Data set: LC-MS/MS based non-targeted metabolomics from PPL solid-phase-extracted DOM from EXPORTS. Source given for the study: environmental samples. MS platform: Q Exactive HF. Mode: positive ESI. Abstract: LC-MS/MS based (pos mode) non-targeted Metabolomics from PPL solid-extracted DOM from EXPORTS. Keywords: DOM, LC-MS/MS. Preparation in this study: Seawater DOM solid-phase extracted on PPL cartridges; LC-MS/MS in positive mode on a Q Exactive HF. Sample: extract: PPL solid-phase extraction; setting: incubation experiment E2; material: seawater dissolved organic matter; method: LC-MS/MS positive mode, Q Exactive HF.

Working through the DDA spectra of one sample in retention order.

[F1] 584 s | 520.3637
(57.0706 9%) [C4H9+] | (74.0970 100%) [C4H12N+] | (187.1118 43%) [C13H15O+] | (269.1901 6%) [C19H25O+] | (341.2109 11%) | (447.2738 14%)
Best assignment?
Level 4: C30H50NO6+.

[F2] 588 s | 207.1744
(67.0549 28%) [C5H7+] | (81.0705 35%) [C6H9+] | (95.0860 41%) [C7H11+] | (107.0859 30%) [C8H11+] | (109.1015 41%) [C8H13+ (loss of C6H10O)] | (119.0857 35%) [C9H11+ (loss of C5H12O)] | (133.1013 47%) [C10H13+ (loss of C4H10O)] | (147.1169 28%) [C11H15+ (loss of C3H8O)] | (189.1638 100%) [C14H21+ (loss of H2O)] | (207.1744 97%) [C14H23O+ (precursor)]
What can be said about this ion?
The ion is C14H23O+.

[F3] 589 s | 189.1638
(81.0704 16%) [C6H9+] | (91.0548 21%) [C7H7+ (loss of C7H14)] | (95.0860 25%) [C7H11+ (loss of C7H10)] | (105.0703 26%) [C8H9+ (loss of C6H12)] | (107.0858 20%) [C8H11+ (loss of C6H10)] | (119.0858 41%) [C9H11+ (loss of C5H10)] | (133.1013 52%) [C10H13+ (loss of C4H8)] | (147.1170 32%) [C11H15+ (loss of C3H6)] | (161.1328 15%) [C12H17+ (loss of C2H4)] | (189.1638 100%) [C14H21+ (precursor)]
Best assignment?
The ion is C14H21+.

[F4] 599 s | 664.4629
(57.0706 55%) [C4H9+] | (87.0446 16%) [C4H7O2+] | (89.0602 100%) [C4H9O2+] | (121.0651 22%) [C8H9O+] | (133.0861 50%) [C6H13O3+] | (147.0804 14%) [C10H11O+] | (165.0910 11%) [C10H13O2+] | (177.1119 11%) [C8H17O4+] | (233.1900 29%) | (277.2163 29%) [C18H29O2+]
Identity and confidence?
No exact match. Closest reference: Nonoxynol-9, CCCCCCCCCc1ccc(OCCOCCOCCOCCOCCOCCOCCOCCOCCO)cc1 ([M+NH4]+ 634.4525), shifted by +30.0106 (+CH2O). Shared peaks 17, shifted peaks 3. Formula C34H62O11, [M+NH4]+. The formula is firmer than the structure.

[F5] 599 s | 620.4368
(57.0706 58%) [C4H9+] | (87.0446 15%) [C4H7O2+] | (89.0602 100%) [C4H9O2+] | (121.0650 24%) [C8H9O+] | (133.0861 47%) [C6H13O3+] | (147.0806 11%) [C10H11O+] | (165.0911 14%) [C10H13O2+] | (177.1124 11%) [C8H17O4+] | (233.1901 28%) [C16H25O+] | (277.2163 28%) [C18H29O2+]
What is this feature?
Level 3: related to the [M+NH4]+ ion of Nonoxynol-9, CCCCCCCCCc1ccc(OCCOCCOCCOCCOCCOCCOCCOCCOCCO)cc1, with -CH2 (-14.0157 Da). (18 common, 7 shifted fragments) Ion C32H62NO10+, neutral C32H58O10. Most simply one CH2 fewer (demethylated form or lower homolog), position undetermined. The link is tentative.

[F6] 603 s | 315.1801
(89.0602 48%) [C4H9O2+] | (91.0547 6%) [C7H7+] | (93.0704 26%) [C7H9+] | (95.0496 3%) | (103.0547 4%) [C8H7+] | (119.0493 3%) | (121.0650 100%) [C8H9O+] | (133.0861 11%) [C6H13O3+] | (147.0807 5%) [C10H11O+] | (165.0911 16%) [C10H13O2+]
Annotation?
The ion is C16H27O6+. Possibly formed in the source.

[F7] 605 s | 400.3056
(57.0706 100%) [C4H9+] | (74.0970 49%) | (89.0603 65%) | (101.0967 12%) [C6H13O+] | (121.0650 83%) [C8H9O+] | (133.0861 26%) | (165.0913 50%) [C10H13O2+] | (199.0740 12%) | (271.1539 47%) | (311.2951 13%) [C20H39O2+ (loss of C2H3NO3)]
What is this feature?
The ion is C22H42NO5+.

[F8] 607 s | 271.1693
(89.0602 21%) | (93.0701 12%) [C7H9+] | (95.0855 6%) [C7H11+] | (121.0651 52%) [C8H9O+] | (165.0906 6%) | (169.1013 7%) [C13H13+] | (183.1164 8%) | (211.1479 8%) | (225.1636 12%) [C17H21+ (loss of CH2O2)] | (271.1687 100%) [C18H23O2+ (precursor)]
What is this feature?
The ion is C18H23O2+.

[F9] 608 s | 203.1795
(81.0704 45%) [C6H9+] | (105.0701 47%) [C8H9+ (loss of C7H14)] | (119.0859 65%) [C9H11+ (loss of C6H12)] | (133.1012 83%) [C10H13+ (loss of C5H10)] | (143.0854 42%) | (147.1170 63%) [C11H15+ (loss of C4H8)] | (157.1016 39%) | (161.0962 48%) | (185.1326 52%) | (203.1780 100%) [C15H23+ (precursor)]
Best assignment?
The ion is C15H23+.

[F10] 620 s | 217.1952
(91.0548 20%) [C7H7+] | (95.0861 27%) [C7H11+] | (105.0703 24%) [C8H9+] | (119.0858 37%) [C9H11+ (loss of C7H14)] | (121.1016 23%) [C9H13+ (loss of C7H12)] | (133.1014 51%) [C10H13+ (loss of C6H12)] | (135.1171 25%) [C10H15+ (loss of C6H10)] | (147.1169 41%) [C11H15+ (loss of C5H10)] | (161.1326 36%) [C12H17+ (loss of C4H8)] | (217.1952 100%) [C16H25+ (precursor)]
Annotation?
The ion is C16H25+.

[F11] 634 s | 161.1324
(67.0549 11%) [C5H7+ (loss of C7H10)] | (79.0548 14%) [C6H7+ (loss of C6H10)] | (81.0705 13%) [C6H9+ (loss of C6H8)] | (91.0547 19%) [C7H7+ (loss of C5H10)] | (93.0702 5%) [C7H9+ (loss of C5H8)] | (105.0705 29%) [C8H9+ (loss of C4H8)] | (119.0858 54%) [C9H11+ (loss of C3H6)] | (133.0653 6%) | (133.1013 45%) [C10H13+ (loss of C2H4)] | (161.1325 100%) [C12H17+ (precursor)]
Best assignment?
The ion is C12H17+.

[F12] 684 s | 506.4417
(55.0550 9%) [C4H7+] | (57.0706 11%) [C4H9+] | (69.0706 21%) [C5H9+] | (74.0971 45%) | (81.0704 12%) [C6H9+] | (83.0860 22%) [C6H11+] | (89.0603 100%) | (97.1016 25%) [C7H13+] | (133.0862 42%) | (217.1735 29%)
Identity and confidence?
The ion is C28H60NO6+. Class: Organooxygen compounds.
